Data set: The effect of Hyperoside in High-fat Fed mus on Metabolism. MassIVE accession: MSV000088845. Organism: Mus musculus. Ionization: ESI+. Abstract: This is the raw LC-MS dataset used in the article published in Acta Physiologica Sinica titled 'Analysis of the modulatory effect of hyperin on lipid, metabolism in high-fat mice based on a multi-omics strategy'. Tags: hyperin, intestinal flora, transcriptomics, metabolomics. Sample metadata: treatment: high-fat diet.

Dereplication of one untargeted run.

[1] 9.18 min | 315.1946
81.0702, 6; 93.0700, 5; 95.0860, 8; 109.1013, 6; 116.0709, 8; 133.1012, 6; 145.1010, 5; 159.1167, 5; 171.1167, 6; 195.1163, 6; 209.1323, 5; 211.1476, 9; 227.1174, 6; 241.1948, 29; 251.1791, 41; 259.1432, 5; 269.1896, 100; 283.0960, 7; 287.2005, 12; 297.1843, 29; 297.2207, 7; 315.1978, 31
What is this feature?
Ion formula C20H27O3+; adduct and structure open. Likely class: Prenol lipids.
Peak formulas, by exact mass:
  315.1978: C20H27O3+ precursor
  297.1843: C20H25O2+
  287.2005: C19H27O2+
  269.1896: C19H25O+
  251.1791: C19H23+
  241.1948: C18H25+
  211.1476: C16H19+
  209.1323: C16H17+
  195.1163: C15H15+
  171.1167: C13H15+
  159.1167: C12H15+
  145.1010: C11H13+
  133.1012: C10H13+
  109.1013: C8H13+
  95.0860: C7H11+
  93.0700: C7H9+
  81.0702: C6H9+

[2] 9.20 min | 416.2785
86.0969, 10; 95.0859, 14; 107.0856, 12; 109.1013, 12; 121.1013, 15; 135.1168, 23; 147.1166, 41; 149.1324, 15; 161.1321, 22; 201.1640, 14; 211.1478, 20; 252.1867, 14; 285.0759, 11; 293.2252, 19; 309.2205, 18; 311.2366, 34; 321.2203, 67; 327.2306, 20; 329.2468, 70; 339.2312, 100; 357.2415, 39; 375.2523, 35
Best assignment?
Ion formula C25H38NO4+; adduct and structure open.
Peak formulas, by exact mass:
  375.2523: C23H35O4+
  357.2415: C23H33O3+
  339.2312: C23H31O2+
  329.2468: C22H33O2+
  321.2203: C23H29O+
  311.2366: C22H31O+
  309.2205: C22H29O+
  252.1867: C19H24+•
  211.1478: C16H19+
  201.1640: C15H21+
  161.1321: C12H17+
  149.1324: C11H17+
  147.1166: C11H15+
  135.1168: C10H15+
  121.1013: C9H13+
  109.1013: C8H13+
  107.0856: C8H11+
  95.0859: C7H11+
  86.0969: C5H12N+

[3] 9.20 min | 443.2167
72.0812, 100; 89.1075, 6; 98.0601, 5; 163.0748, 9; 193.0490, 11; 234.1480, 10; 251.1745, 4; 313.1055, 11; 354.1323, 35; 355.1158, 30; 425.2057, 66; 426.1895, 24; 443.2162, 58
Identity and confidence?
Ion formula C24H31N2O6+; adduct and structure open.
Peak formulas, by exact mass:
  443.2162: C24H31N2O6+ precursor
  425.2057: C24H29N2O5+
  251.1745: C14H23N2O2+
  234.1480: C14H20NO2+
  193.0490: C10H9O4+
  163.0748: C10H11O2+
  98.0601: C5H8NO+
  89.1075: C4H13N2+
  72.0812: C4H10N+

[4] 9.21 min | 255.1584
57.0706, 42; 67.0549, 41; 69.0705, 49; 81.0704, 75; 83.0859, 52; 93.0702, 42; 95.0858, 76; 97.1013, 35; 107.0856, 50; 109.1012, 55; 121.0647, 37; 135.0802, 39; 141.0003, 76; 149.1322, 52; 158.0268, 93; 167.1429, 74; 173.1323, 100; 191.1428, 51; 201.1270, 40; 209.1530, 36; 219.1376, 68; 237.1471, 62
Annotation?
Ion formula C14H23O4+; adduct and structure open.
Peak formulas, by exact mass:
  219.1376: C14H19O2+
  209.1530: C13H21O2+
  201.1270: C14H17O+
  191.1428: C13H19O+
  173.1323: C13H17+
  167.1429: C11H19O+
  149.1322: C11H17+
  135.0802: C9H11O+
  121.0647: C8H9O+
  109.1012: C8H13+
  107.0856: C8H11+
  97.1013: C7H13+
  95.0858: C7H11+
  93.0702: C7H9+
  83.0859: C6H11+
  81.0704: C6H9+
  69.0705: C5H9+
  67.0549: C5H7+
  57.0706: C4H9+

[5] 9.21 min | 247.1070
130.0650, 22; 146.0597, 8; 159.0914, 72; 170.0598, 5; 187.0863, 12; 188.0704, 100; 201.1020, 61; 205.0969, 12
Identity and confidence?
N-Acetyltryptophan, C13H14N2O3, [M+H]+, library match (level 2). SMILES c1cccc2[nH]cc(CC(N=C(C)O)C(=O)O)c12 Regioisomers cannot be ruled out by MS2. (Carboxylic acids and derivatives).
Peak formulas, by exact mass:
  205.0969: C11H13N2O2+
  201.1020: C12H13N2O+
  188.0704: C11H10NO2+ from *C(Cc1c[nH]c2ccccc12)C(=O)O
  187.0863: C11H11N2O+
  170.0598: C11H8NO+
  159.0914: C10H11N2+ tryptophan immonium
  146.0597: C9H8NO+
  130.0650: C9H8N+ indolylmethyl (quinolinium)

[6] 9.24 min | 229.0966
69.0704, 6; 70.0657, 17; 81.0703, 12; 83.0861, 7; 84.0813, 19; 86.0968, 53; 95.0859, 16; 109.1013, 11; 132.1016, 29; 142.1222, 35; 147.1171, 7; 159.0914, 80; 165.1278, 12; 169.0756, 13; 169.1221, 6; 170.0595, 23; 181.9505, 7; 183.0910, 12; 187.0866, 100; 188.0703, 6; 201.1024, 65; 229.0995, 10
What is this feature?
Ion formula C13H13N2O2+; adduct and structure open.
Peak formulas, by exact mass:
  229.0995: C13H13N2O2+ precursor
  201.1024: C12H13N2O+
  188.0703: C11H10NO2+
  187.0866: C11H11N2O+
  183.0910: C12H11N2+
  170.0595: C11H8NO+
  169.0756: C11H9N2+
  159.0914: C10H11N2+
  81.0703: C6H9+
  70.0657: C4H8N+
  69.0704: C5H9+

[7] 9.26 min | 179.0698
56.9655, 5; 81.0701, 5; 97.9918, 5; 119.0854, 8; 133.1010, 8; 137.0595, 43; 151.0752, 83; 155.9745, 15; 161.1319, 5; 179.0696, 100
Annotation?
Ion formula C10H11O3+; adduct and structure open.
Peak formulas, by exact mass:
  179.0696: C10H11O3+ precursor
  151.0752: C9H11O2+
  137.0595: C8H9O2+
  81.0701: C6H9+

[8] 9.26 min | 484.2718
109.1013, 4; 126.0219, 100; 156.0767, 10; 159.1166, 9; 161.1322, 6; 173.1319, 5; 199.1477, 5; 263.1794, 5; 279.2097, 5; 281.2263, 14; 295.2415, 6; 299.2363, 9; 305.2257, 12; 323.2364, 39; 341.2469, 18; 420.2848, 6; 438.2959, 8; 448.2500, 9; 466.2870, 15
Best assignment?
Ion formula C25H42NO6S+; adduct and structure open. Likely class: Steroids and steroid derivatives.
Structure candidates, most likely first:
  CC(CC(=O)NCCS(=O)(=O)O)C1CCC2C3C(O)CC4CC(=O)CCC4(C)C3CCC12C as [M+H]+ (in silico), p=0.09
  CC(CC(=O)NCCS(=O)(=O)O)C1CCC2C3C(O)C(O)C4CC(O)CCC4(C)C3CCC12C as [M+H-H2O]+ (in silico), p=0.03
  other, p=0.88
Peak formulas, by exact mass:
  341.2469: C23H33O2+
  323.2364: C23H31O+
  305.2257: C23H29+
  299.2363: C21H31O+
  295.2415: C22H31+
  281.2263: C21H29+
  263.1794: C20H23+
  199.1477: C15H19+
  173.1319: C13H17+
  161.1322: C12H17+
  159.1166: C12H15+
  126.0219: C2H8NO3S+
  109.1013: C8H13+

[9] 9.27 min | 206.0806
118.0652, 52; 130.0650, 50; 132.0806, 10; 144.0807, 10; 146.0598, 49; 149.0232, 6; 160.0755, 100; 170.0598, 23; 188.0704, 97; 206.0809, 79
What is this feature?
Putatively Indolelactic acid (C11H11NO3, [M+H]+): O=C(O)C(O)Cc1c[nH]c2ccccc12.
Peak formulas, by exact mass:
  206.0809: C11H12NO3+ precursor
  188.0704: C11H10NO2+
  170.0598: C11H8NO+
  160.0755: C10H10NO+
  146.0598: C9H8NO+
  144.0807: C10H10N+
  132.0806: C9H10N+ from *Cc1c[nH]c2ccccc12
  130.0650: C9H8N+ indolylmethyl (quinolinium)
  118.0652: C8H8N+ from *c1c[nH]c2ccccc12

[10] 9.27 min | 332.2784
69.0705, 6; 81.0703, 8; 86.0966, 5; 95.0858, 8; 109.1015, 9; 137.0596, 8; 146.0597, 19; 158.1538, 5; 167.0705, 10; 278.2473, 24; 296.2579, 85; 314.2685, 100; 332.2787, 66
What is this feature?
C18H38NO4+; most likely C18H37NO4 as [M+H]+. No structure assigned.
Peak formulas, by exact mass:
  332.2787: C18H38NO4+ precursor
  314.2685: C18H36NO3+
  296.2579: C18H34NO2+
  278.2473: C18H32NO+
  158.1538: C9H20NO+
  137.0596: C8H9O2+
  109.1015: C8H13+
  95.0858: C7H11+
  86.0966: C5H12N+
  81.0703: C6H9+
  69.0705: C5H9+

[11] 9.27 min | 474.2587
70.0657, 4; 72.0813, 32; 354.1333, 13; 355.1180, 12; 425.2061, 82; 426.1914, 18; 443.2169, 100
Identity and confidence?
Unassigned.

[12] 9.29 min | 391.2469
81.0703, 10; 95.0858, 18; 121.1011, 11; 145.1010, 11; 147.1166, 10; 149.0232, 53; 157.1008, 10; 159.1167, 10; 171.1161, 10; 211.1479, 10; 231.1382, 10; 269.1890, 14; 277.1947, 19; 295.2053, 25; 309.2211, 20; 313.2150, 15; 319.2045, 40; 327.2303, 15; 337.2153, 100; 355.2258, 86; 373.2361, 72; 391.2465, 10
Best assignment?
Ion formula C23H35O5+; adduct and structure open.
Peak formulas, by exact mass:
  391.2465: C23H35O5+ precursor
  355.2258: C23H31O3+
  337.2153: C23H29O2+
  309.2211: C22H29O+
  295.2053: C21H27O+
  277.1947: C21H25+
  269.1890: C19H25O+
  231.1382: C15H19O2+
  211.1479: C16H19+
  171.1161: C13H15+
  159.1167: C12H15+
  157.1008: C12H13+
  149.0232: C8H5O3+
  147.1166: C11H15+
  145.1010: C11H13+
  121.1011: C9H13+
  95.0858: C7H11+
  81.0703: C6H9+

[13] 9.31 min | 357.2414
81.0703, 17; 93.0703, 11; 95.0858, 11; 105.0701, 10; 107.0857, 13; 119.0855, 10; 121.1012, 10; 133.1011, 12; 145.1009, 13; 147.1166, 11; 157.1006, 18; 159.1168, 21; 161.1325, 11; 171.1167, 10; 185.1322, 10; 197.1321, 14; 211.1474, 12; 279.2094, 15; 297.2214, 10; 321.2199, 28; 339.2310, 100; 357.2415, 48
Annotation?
Level 3: related to the [M+H]+ ion of 9-acetyl-17-hydroxy-10,14-dimethyl-20-oxahexacyclo[11.9.0.0<2,10>.0<4,9>.0<14, 19>.0<19,21>]docosane, CC(=O)C12CCCCC1CC1C3CC4OC45CC(O)CCC5(C)C3CCC12C, with -C2H6 (-30.0470 Da). So [M+H]+ of C23H32O3. The scaffold is a hypothesis.
Peak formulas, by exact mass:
  357.2415: C23H33O3+ precursor
  339.2310: C23H31O2+
  211.1474: C16H19+
  197.1321: C15H17+
  185.1322: C14H17+
  171.1167: C13H15+
  161.1325: C12H17+
  159.1168: C12H15+
  157.1006: C12H13+
  147.1166: C11H15+
  145.1009: C11H13+
  133.1011: C10H13+
  121.1012: C9H13+
  119.0855: C9H11+
  107.0857: C8H11+
  105.0701: C8H9+
  95.0858: C7H11+
  93.0703: C7H9+
  81.0703: C6H9+

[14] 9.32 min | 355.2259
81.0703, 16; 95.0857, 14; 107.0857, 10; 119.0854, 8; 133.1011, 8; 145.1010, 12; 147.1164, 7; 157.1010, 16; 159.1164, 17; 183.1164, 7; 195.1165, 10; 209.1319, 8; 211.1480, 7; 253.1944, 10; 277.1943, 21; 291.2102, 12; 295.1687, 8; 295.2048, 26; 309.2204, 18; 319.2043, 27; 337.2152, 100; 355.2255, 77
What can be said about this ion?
Ion formula C23H31O3+; adduct and structure open. Co-elutes with 12, which gives this ion as a fragment: possibly formed in the source.
Peak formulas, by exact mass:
  355.2255: C23H31O3+ precursor
  337.2152: C23H29O2+
  309.2204: C22H29O+
  295.2048: C21H27O+
  295.1687: C20H23O2+
  291.2102: C22H27+
  277.1943: C21H25+
  253.1944: C19H25+
  211.1480: C16H19+
  209.1319: C16H17+
  195.1165: C15H15+
  183.1164: C14H15+
  159.1164: C12H15+
  157.1010: C12H13+
  147.1164: C11H15+
  145.1010: C11H13+
  133.1011: C10H13+
  119.0854: C9H11+
  107.0857: C8H11+
  95.0857: C7H11+
  81.0703: C6H9+

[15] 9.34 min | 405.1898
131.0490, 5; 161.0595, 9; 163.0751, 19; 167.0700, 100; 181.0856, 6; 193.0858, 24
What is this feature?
Ion formula C22H29O7+; adduct and structure open.
Peak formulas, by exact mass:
  193.0858: C11H13O3+
  181.0856: C10H13O3+
  167.0700: C9H11O3+
  163.0751: C10H11O2+
  161.0595: C10H9O2+
  131.0490: C9H7O+

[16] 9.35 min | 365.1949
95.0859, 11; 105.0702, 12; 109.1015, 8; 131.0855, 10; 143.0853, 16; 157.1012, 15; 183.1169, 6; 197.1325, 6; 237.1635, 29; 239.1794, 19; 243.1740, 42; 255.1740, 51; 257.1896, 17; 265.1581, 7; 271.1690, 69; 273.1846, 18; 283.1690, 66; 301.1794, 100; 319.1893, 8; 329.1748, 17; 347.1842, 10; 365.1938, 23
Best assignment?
C20H29O6+; most likely C20H28O6 as [M+H]+. No structure assigned.
Structure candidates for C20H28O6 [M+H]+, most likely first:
  gibberellin A44 diacid, C=C1CC23CC1(O)CCC2C1(CO)CCCC(C)(C(=O)O)C1C3C(=O)O, p=0.14
  other, p=0.86
Peak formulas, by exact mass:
  365.1938: C20H29O6+ precursor
  329.1748: C20H25O4+
  301.1794: C19H25O3+
  283.1690: C19H23O2+
  273.1846: C18H25O2+
  271.1690: C18H23O2+
  265.1581: C19H21O+
  257.1896: C18H25O+
  255.1740: C18H23O+
  243.1740: C17H23O+
  239.1794: C18H23+
  237.1635: C18H21+
  197.1325: C15H17+
  183.1169: C14H15+
  157.1012: C12H13+
  143.0853: C11H11+
  131.0855: C10H11+
  109.1015: C8H13+
  105.0702: C8H9+
  95.0859: C7H11+

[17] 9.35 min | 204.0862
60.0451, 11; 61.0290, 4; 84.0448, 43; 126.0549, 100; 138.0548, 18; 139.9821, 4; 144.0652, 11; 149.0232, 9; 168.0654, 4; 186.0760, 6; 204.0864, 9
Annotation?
N-acetylglucosamine, C8H15NO6, [M+H-H2O]+, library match (level 2). SMILES CC(=O)NC1C(O)OC(CO)C(O)C1O. (Organooxygen compounds).
Peak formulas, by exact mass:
  204.0864: C8H14NO5+ precursor
  186.0760: C8H12NO4+
  168.0654: C8H10NO3+
  144.0652: C6H10NO3+
  138.0548: C7H8NO2+
  126.0549: C6H8NO2+
  84.0448: C4H6NO+
  61.0290: C2H5O2+
  60.0451: C2H6NO+

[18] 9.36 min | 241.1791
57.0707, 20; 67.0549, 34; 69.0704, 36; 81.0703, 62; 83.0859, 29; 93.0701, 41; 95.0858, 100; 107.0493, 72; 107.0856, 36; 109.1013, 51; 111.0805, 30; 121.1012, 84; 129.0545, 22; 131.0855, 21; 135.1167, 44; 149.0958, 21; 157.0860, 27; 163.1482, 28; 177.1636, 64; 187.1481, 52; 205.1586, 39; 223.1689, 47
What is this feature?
Level 3: related to the [M+H-H2O]+ ion of 8-hydroxy-8-(3-octyloxiran-2-yl)octanoic acid, CCCCCCCCC1OC1C(O)CCCCCCC(=O)O, with -C4H8 (-56.0626 Da). Ion formula C14H25O3+. The formula is firmer than the structure.
Peak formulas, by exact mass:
  223.1689: C14H23O2+
  205.1586: C14H21O+
  187.1481: C14H19+
  177.1636: C13H21+
  157.0860: C8H13O3+
  135.1167: C10H15+
  131.0855: C10H11+
  121.1012: C9H13+
  111.0805: C7H11O+
  109.1013: C8H13+
  107.0856: C8H11+
  107.0493: C7H7O+
  95.0858: C7H11+
  93.0701: C7H9+
  83.0859: C6H11+
  81.0703: C6H9+
  69.0704: C5H9+
  67.0549: C5H7+
  57.0707: C4H9+

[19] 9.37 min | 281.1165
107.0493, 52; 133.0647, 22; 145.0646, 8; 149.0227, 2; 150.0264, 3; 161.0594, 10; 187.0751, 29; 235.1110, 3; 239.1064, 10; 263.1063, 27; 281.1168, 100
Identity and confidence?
Ion formula C18H17O3+; adduct and structure open.
Peak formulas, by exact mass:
  281.1168: C18H17O3+ precursor
  263.1063: C18H15O2+
  239.1064: C16H15O2+
  235.1110: C17H15O+
  187.0751: C12H11O2+
  161.0594: C10H9O2+
  149.0227: C8H5O3+
  145.0646: C10H9O+
  133.0647: C9H9O+
  107.0493: C7H7O+

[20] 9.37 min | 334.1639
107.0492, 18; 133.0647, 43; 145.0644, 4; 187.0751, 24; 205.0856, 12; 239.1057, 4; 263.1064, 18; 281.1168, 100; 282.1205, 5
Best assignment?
Ion formula C18H24NO5+; adduct and structure open.
Peak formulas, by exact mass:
  281.1168: C18H17O3+
  263.1064: C18H15O2+
  239.1057: C16H15O2+
  205.0856: C12H13O3+
  187.0751: C12H11O2+
  145.0644: C10H9O+
  133.0647: C9H9O+
  107.0492: C7H7O+

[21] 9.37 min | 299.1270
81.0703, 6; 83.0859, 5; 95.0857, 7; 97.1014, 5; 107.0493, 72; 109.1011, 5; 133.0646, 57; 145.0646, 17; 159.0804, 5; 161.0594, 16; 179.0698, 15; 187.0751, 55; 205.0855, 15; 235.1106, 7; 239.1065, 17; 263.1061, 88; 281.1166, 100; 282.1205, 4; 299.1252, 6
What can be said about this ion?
[M+H]+ of Enterolactone (C18H18O4); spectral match. O=C1OCC(Cc2cccc(O)c2)C1Cc1cccc(O)c1. Belongs to Furanoid lignans.
Peak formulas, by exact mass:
  299.1252: C18H19O4+ precursor
  281.1166: C18H17O3+
  263.1061: C18H15O2+
  239.1065: C16H15O2+
  205.0855: C12H13O3+
  187.0751: C12H11O2+
  179.0698: C10H11O3+
  161.0594: C10H9O2+
  159.0804: C11H11O+
  145.0646: C10H9O+
  133.0646: C9H9O+
  107.0493: C7H7O+ from *Cc1cccc(O)c1

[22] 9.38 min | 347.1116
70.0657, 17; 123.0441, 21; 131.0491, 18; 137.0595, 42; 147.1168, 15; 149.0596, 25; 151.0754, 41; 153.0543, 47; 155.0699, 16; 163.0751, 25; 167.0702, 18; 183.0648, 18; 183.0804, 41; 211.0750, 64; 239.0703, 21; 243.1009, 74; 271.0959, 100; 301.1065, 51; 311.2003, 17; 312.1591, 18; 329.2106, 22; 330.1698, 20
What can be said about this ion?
Ion C18H19O7+; neutral C18H18O7, RDBE 10; structure open.
Peak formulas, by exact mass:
  301.1065: C17H17O5+
  271.0959: C16H15O4+
  243.1009: C15H15O3+
  239.0703: C15H11O3+
  211.0750: C14H11O2+
  183.0804: C13H11O+
  183.0648: C9H11O4+
  167.0702: C9H11O3+
  163.0751: C10H11O2+
  155.0699: C8H11O3+
  153.0543: C8H9O3+
  151.0754: C9H11O2+
  149.0596: C9H9O2+
  147.1168: C11H15+
  137.0595: C8H9O2+
  131.0491: C9H7O+
  123.0441: C7H7O2+

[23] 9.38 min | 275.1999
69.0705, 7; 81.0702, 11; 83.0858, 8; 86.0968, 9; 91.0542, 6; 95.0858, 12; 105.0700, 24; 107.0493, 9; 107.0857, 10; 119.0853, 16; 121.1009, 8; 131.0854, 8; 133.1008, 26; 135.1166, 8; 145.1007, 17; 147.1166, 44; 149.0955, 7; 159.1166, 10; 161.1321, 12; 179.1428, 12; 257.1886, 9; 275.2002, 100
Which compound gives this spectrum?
Precursor ion composition C18H27O2+; no structure assigned.
Peak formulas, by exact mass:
  275.2002: C18H27O2+ precursor
  179.1428: C12H19O+
  161.1321: C12H17+
  159.1166: C12H15+
  149.0955: C10H13O+
  147.1166: C11H15+
  145.1007: C11H13+
  135.1166: C10H15+
  133.1008: C10H13+
  131.0854: C10H11+
  121.1009: C9H13+
  119.0853: C9H11+
  107.0857: C8H11+
  107.0493: C7H7O+
  105.0700: C8H9+
  95.0858: C7H11+
  91.0542: C7H7+
  83.0858: C6H11+
  81.0702: C6H9+
  69.0705: C5H9+

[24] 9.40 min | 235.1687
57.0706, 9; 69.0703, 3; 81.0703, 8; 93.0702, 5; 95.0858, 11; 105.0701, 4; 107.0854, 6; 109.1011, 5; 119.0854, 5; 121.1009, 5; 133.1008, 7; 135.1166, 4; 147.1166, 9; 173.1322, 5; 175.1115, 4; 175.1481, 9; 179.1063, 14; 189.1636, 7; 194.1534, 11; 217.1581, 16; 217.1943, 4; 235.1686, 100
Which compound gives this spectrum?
Ion formula C15H23O2+; adduct and structure open.
Peak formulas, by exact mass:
  235.1686: C15H23O2+ precursor
  217.1581: C15H21O+
  189.1636: C14H21+
  179.1063: C11H15O2+
  175.1481: C13H19+
  175.1115: C12H15O+
  173.1322: C13H17+
  147.1166: C11H15+
  135.1166: C10H15+
  133.1008: C10H13+
  121.1009: C9H13+
  119.0854: C9H11+
  109.1011: C8H13+
  107.0854: C8H11+
  105.0701: C8H9+
  95.0858: C7H11+
  93.0702: C7H9+
  81.0703: C6H9+
  69.0703: C5H9+
  57.0706: C4H9+

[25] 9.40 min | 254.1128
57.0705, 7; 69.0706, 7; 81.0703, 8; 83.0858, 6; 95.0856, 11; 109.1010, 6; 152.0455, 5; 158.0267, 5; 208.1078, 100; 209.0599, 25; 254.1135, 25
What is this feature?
C11H16N3O4+; most likely C11H15N3O4 as [M+H]+. No structure assigned. Likely class: Carboxylic acids and derivatives.
Peak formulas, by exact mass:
  254.1135: C11H16N3O4+ precursor
  208.1078: C10H14N3O2+
  152.0455: C6H6N3O2+
  109.1010: C8H13+
  95.0856: C7H11+
  83.0858: C6H11+
  81.0703: C6H9+
  69.0706: C5H9+
  57.0705: C4H9+
